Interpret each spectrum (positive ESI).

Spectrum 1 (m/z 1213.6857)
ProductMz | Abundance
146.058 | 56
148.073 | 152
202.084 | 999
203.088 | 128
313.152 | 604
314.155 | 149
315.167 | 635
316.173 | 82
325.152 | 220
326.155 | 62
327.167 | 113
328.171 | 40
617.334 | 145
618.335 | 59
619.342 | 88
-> Not annotated. Retention time: 4.5 min.

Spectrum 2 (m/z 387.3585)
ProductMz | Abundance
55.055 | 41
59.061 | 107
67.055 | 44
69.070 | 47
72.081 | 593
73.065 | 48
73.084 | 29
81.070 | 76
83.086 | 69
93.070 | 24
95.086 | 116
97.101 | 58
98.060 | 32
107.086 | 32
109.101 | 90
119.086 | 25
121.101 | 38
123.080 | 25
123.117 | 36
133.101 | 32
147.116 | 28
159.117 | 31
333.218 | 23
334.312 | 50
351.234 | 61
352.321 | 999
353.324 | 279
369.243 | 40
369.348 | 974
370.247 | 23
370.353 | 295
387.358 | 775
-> Best ion formula, uncertain: C22H47N2O3+. Confidence 0.75. Retention time: 4.5 min.
Peaks:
387.358 precursor
369.348 C22H45N2O2+
352.321 C22H42NO2+
334.312 C22H40NO+
109.101 C8H13+
97.101 C7H13+
95.086 C7H11+
83.086 C6H11+
81.070 C6H9+
73.065 C4H9O+
72.081 C4H10N+
69.070 C5H9+
67.055 C5H7+
59.061 C2H7N2+
55.055 C4H7+

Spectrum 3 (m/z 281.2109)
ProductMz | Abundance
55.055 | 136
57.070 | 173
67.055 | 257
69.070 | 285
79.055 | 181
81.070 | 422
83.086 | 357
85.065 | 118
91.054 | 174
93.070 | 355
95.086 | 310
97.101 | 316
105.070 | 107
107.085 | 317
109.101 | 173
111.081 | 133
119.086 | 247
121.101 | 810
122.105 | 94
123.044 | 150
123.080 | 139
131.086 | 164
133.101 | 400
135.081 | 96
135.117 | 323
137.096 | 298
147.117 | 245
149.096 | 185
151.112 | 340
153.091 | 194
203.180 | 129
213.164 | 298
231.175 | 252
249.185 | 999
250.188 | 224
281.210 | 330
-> Ion formula C17H29O3+; adduct and structure open. Confidence 1.00. Retention time: 4.6 min.
Peaks:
281.210 precursor
249.185 C16H25O2+
231.175 C16H23O+
213.164 C16H21+
203.180 C15H23+
153.091 C9H13O2+
151.112 C10H15O+
149.096 C10H13O+
147.117 C11H15+
137.096 C9H13O+
135.117 C10H15+
135.081 C9H11O+
133.101 C10H13+
131.086 C10H11+
123.080 C8H11O+
123.044 C7H7O2+
121.101 C9H13+
119.086 C9H11+
111.081 C7H11O+
109.101 C8H13+
107.085 C8H11+
105.070 C8H9+
97.101 C7H13+
95.086 C7H11+
93.070 C7H9+
91.054 C7H7+
85.065 C5H9O+
83.086 C6H11+
81.070 C6H9+
79.055 C6H7+
69.070 C5H9+
67.055 C5H7+
57.070 C4H9+
55.055 C4H7+

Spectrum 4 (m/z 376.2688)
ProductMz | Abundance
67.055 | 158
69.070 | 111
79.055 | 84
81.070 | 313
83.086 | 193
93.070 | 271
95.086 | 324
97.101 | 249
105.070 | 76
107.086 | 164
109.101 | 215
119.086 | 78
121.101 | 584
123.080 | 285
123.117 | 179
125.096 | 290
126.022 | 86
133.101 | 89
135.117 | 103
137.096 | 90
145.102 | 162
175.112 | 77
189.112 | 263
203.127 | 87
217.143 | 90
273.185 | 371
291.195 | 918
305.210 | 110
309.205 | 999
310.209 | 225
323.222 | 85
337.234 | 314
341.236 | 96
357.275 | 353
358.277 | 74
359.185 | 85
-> Ion C19H38NO6+, likely [M+NH4]+ of C19H34O6; structure open. Confidence 0.97. Retention time: 4.6 min.
Peaks:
323.222 C19H31O4+
309.205 C18H29O4+
305.210 C19H29O3+
291.195 C18H27O3+
273.185 C18H25O2+
217.143 C11H21O4+
203.127 C10H19O4+
189.112 C9H17O4+
175.112 C12H15O+
145.102 C11H13+
137.096 C9H13O+
135.117 C10H15+
133.101 C10H13+
125.096 C8H13O+
123.117 C9H15+
123.080 C8H11O+
121.101 C9H13+
119.086 C9H11+
109.101 C8H13+
107.086 C8H11+
105.070 C8H9+
97.101 C7H13+
95.086 C7H11+
93.070 C7H9+
83.086 C6H11+
81.070 C6H9+
79.055 C6H7+
69.070 C5H9+
67.055 C5H7+

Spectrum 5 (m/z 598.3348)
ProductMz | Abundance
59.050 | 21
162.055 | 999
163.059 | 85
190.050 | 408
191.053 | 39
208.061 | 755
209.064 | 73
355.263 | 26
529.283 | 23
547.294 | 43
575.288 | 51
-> Unknown. Retention time: 4.6 min.

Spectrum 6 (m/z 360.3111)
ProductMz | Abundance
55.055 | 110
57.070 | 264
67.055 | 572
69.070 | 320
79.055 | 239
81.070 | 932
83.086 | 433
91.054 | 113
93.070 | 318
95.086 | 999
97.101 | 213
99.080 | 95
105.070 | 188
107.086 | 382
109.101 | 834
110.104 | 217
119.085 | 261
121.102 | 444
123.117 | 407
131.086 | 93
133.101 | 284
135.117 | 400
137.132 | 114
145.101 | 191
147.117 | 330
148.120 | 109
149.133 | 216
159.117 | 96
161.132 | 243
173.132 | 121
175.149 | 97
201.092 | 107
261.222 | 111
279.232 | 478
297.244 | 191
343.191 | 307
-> Ion C20H42NO4+, likely [M+NH4]+ of C20H38O4; structure open. Confidence 0.85. Retention time: 4.7 min.
Peaks:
297.244 C18H33O3+
279.232 C18H31O2+
261.222 C18H29O+
175.149 C13H19+
173.132 C13H17+
161.132 C12H17+
159.117 C12H15+
149.133 C11H17+
147.117 C11H15+
145.101 C11H13+
137.132 C10H17+
135.117 C10H15+
133.101 C10H13+
131.086 C10H11+
123.117 C9H15+
121.102 C9H13+
119.085 C9H11+
109.101 C8H13+
107.086 C8H11+
105.070 C8H9+
99.080 C6H11O+
97.101 C7H13+
95.086 C7H11+
93.070 C7H9+
91.054 C7H7+
83.086 C6H11+
81.070 C6H9+
79.055 C6H7+
69.070 C5H9+
67.055 C5H7+
57.070 C4H9+
55.055 C4H7+

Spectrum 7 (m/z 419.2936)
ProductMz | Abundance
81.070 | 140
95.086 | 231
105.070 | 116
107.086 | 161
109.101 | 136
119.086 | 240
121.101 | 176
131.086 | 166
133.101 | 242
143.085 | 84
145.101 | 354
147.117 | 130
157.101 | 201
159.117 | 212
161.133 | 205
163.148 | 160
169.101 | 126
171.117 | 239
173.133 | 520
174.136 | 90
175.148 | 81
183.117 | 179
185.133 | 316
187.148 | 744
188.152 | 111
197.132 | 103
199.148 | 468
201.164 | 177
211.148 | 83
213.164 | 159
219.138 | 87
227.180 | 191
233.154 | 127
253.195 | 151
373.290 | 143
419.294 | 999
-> Ion formula C29H39O2+; adduct and structure open. Confidence 0.91. Retention time: 4.7 min.
Peaks:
419.294 precursor
373.290 C28H37+
253.195 C19H25+
233.154 C15H21O2+
227.180 C17H23+
219.138 C14H19O2+
213.164 C16H21+
211.148 C16H19+
201.164 C15H21+
199.148 C15H19+
197.132 C15H17+
187.148 C14H19+
185.133 C14H17+
183.117 C14H15+
175.148 C13H19+
173.133 C13H17+
171.117 C13H15+
169.101 C13H13+
163.148 C12H19+
161.133 C12H17+
159.117 C12H15+
157.101 C12H13+
147.117 C11H15+
145.101 C11H13+
143.085 C11H11+
133.101 C10H13+
131.086 C10H11+
121.101 C9H13+
119.086 C9H11+
109.101 C8H13+
107.086 C8H11+
105.070 C8H9+
95.086 C7H11+
81.070 C6H9+

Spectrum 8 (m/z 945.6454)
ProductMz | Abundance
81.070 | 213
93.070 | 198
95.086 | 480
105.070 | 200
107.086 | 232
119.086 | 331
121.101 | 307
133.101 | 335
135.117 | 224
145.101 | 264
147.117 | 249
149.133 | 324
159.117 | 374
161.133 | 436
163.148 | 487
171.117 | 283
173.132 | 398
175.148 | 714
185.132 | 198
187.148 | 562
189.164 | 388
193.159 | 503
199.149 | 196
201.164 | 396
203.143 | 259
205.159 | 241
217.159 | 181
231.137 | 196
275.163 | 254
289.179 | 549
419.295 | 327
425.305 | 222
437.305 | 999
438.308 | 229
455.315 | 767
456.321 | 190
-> Ion formula C58H89O10+; adduct and structure open. This ion alone may not settle the call. Confidence 0.93. Retention time: 4.7 min.
Peaks:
455.315 C29H43O4+
437.305 C29H41O3+
425.305 C28H41O3+
419.295 C29H39O2+
289.179 C18H25O3+
275.163 C17H23O3+
231.137 C15H19O2+
217.159 C15H21O+
205.159 C14H21O+
203.143 C14H19O+
201.164 C15H21+
199.149 C15H19+
193.159 C13H21O+
189.164 C14H21+
187.148 C14H19+
185.132 C14H17+
175.148 C13H19+
173.132 C13H17+
171.117 C13H15+
163.148 C12H19+
161.133 C12H17+
159.117 C12H15+
149.133 C11H17+
147.117 C11H15+
145.101 C11H13+
135.117 C10H15+
133.101 C10H13+
121.101 C9H13+
119.086 C9H11+
107.086 C8H11+
105.070 C8H9+
95.086 C7H11+
93.070 C7H9+
81.070 C6H9+

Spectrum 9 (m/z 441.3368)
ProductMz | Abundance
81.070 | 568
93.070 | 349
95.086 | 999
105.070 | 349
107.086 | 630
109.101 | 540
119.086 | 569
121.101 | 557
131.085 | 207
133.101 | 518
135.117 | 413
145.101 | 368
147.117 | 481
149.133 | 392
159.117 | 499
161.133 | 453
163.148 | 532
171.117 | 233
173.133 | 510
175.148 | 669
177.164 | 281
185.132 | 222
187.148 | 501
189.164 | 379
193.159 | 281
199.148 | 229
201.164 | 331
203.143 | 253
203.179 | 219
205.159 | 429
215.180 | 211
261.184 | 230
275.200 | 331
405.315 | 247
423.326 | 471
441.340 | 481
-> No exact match. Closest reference: Asiatic Acid, CC1CCC2(C(=O)O)CCC3(C)C(=CCC4C5(C)CC(O)C(O)C(C)(CO)C5CCC43C)C2C1C ([M+H-H2O]+ 471.3469), shifted by -30.0106 (-CH2O). That gives C29H45O3+. Treat the relationship as a lead only. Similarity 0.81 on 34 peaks. Retention time: 4.8 min.
Peaks:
441.340 precursor
423.326 C29H43O2+
405.315 C29H41O+
261.184 C17H25O2+
215.180 C16H23+
205.159 C14H21O+
203.179 C15H23+
201.164 C15H21+
199.148 C15H19+
189.164 C14H21+
187.148 C14H19+
177.164 C13H21+
175.148 C13H19+
173.133 C13H17+
171.117 C13H15+
163.148 C12H19+
161.133 C12H17+
159.117 C12H15+
149.133 C11H17+
147.117 C11H15+
145.101 C11H13+
135.117 C10H15+
133.101 C10H13+
131.085 C10H11+
121.101 C9H13+
119.086 C9H11+
109.101 C8H13+
107.086 C8H11+
105.070 C8H9+
95.086 C7H11+
93.070 C7H9+
81.070 C6H9+

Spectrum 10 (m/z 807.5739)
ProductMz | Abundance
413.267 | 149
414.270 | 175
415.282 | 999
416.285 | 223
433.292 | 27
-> Ion formula C48H80NaO8+; adduct and structure open. Likely class: Steroids and steroid derivatives. Confidence 1.00. Retention time: 5.0 min.

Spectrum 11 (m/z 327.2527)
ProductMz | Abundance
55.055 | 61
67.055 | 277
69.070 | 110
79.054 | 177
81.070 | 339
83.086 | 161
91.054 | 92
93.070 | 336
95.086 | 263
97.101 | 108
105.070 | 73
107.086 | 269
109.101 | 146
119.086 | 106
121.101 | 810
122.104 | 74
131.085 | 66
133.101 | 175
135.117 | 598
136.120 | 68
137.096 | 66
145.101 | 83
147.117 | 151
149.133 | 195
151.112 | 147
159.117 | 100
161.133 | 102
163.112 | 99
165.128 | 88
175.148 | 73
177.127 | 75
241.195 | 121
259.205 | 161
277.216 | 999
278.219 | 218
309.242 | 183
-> Ion formula C19H35O4+; adduct and structure open. Confidence 1.00. Retention time: 5.0 min.
Peaks:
309.242 C19H33O3+
277.216 C18H29O2+
259.205 C18H27O+
241.195 C18H25+
177.127 C12H17O+
175.148 C13H19+
165.128 C11H17O+
163.112 C11H15O+
161.133 C12H17+
159.117 C12H15+
151.112 C10H15O+
149.133 C11H17+
147.117 C11H15+
145.101 C11H13+
137.096 C9H13O+
135.117 C10H15+
133.101 C10H13+
131.085 C10H11+
121.101 C9H13+
119.086 C9H11+
109.101 C8H13+
107.086 C8H11+
105.070 C8H9+
97.101 C7H13+
95.086 C7H11+
93.070 C7H9+
91.054 C7H7+
83.086 C6H11+
81.070 C6H9+
79.054 C6H7+
69.070 C5H9+
67.055 C5H7+
55.055 C4H7+

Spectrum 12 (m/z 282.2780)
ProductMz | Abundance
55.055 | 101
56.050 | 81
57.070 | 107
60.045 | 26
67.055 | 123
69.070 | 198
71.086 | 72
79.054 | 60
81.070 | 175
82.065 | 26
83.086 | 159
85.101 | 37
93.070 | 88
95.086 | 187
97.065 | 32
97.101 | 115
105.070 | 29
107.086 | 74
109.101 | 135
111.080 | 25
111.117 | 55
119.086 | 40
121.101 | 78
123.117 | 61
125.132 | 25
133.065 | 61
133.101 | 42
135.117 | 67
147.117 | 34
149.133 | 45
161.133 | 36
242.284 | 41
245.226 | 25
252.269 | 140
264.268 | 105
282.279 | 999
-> Ion formula C18H36NO+; adduct and structure open. Confidence 1.00. Retention time: 5.0 min.
Peaks:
282.279 precursor
264.268 C18H34N+
252.269 C17H34N+
149.133 C11H17+
147.117 C11H15+
135.117 C10H15+
133.101 C10H13+
125.132 C9H17+
123.117 C9H15+
121.101 C9H13+
119.086 C9H11+
111.117 C8H15+
111.080 C7H11O+
109.101 C8H13+
107.086 C8H11+
105.070 C8H9+
97.101 C7H13+
97.065 C6H9O+
95.086 C7H11+
93.070 C7H9+
85.101 C6H13+
83.086 C6H11+
82.065 C5H8N+
81.070 C6H9+
79.054 C6H7+
71.086 C5H11+
69.070 C5H9+
67.055 C5H7+
60.045 C2H6NO+
57.070 C4H9+
56.050 C3H6N+
55.055 C4H7+

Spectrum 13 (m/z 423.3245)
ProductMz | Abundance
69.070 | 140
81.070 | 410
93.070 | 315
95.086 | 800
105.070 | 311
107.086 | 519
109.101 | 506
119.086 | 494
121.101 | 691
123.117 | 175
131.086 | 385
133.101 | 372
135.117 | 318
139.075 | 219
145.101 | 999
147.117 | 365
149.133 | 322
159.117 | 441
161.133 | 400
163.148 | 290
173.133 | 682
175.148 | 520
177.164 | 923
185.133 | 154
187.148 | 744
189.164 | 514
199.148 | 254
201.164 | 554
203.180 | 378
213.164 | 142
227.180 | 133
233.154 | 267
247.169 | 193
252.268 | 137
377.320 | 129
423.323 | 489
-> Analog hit: 3-Hydroxy-11-ursen-28,13-olide | CC1CCC23CCC4(C)C5(C)CCC6C(C)(C)C(O)CCC6(C)C5C=CC4(OC2=O)C3C1C | [M+H-H2O]+ | delta -14.0157 | -CH2. Ion formula C29H43O2+. Treat the relationship as a lead only. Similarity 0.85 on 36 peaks. Retention time: 5.0 min.
Peaks:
423.323 precursor
377.320 C28H41+
247.169 C16H23O2+
233.154 C15H21O2+
227.180 C17H23+
213.164 C16H21+
203.180 C15H23+
201.164 C15H21+
199.148 C15H19+
189.164 C14H21+
187.148 C14H19+
185.133 C14H17+
177.164 C13H21+
175.148 C13H19+
173.133 C13H17+
163.148 C12H19+
161.133 C12H17+
159.117 C12H15+
149.133 C11H17+
147.117 C11H15+
145.101 C11H13+
139.075 C8H11O2+
135.117 C10H15+
133.101 C10H13+
131.086 C10H11+
123.117 C9H15+
121.101 C9H13+
119.086 C9H11+
109.101 C8H13+
107.086 C8H11+
105.070 C8H9+
95.086 C7H11+
93.070 C7H9+
81.070 C6H9+

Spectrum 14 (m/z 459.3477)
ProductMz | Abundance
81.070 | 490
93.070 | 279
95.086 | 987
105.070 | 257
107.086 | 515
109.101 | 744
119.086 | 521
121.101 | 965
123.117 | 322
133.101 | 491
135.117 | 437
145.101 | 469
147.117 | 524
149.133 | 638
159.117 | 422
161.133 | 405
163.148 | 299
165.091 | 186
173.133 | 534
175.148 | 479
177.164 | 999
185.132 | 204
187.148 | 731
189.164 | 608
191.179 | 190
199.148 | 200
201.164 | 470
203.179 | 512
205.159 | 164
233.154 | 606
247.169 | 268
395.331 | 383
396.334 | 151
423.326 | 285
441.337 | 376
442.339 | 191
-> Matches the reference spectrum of Platanic acid. Formula C29H46O4, ion [M+H]+, structure CC(=O)C1CCC2(C(=O)O)CCC3(C)C(CCC4C5(C)CCC(O)C(C)(C)C5CCC43C)C12. Belongs to Steroids and steroid derivatives. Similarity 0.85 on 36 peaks. Retention time: 5.1 min.
Peaks:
441.337 C29H45O3+
423.326 C29H43O2+
395.331 C28H43O+
233.154 C15H21O2+
205.159 C14H21O+
203.179 C15H23+
201.164 C15H21+
191.179 C14H23+
189.164 C14H21+
187.148 C14H19+
185.132 C14H17+
177.164 C13H21+
175.148 C13H19+
173.133 C13H17+
163.148 C12H19+
161.133 C12H17+
159.117 C12H15+
149.133 C11H17+
147.117 C11H15+
145.101 C11H13+
135.117 C10H15+
133.101 C10H13+
123.117 C9H15+
121.101 C9H13+
119.086 C9H11+
109.101 C8H13+
107.086 C8H11+
105.070 C8H9+
95.086 C7H11+
93.070 C7H9+
81.070 C6H9+

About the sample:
Source: Mus musculus
Acquired on: Q Exactive
Preparation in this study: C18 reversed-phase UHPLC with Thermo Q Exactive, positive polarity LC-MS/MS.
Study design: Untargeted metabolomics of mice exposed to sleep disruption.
Strain: C57BL/6N
Treatment: sleep disruption (group not specified)
Method: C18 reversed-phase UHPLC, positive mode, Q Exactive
Data set: ONR MouseStudy
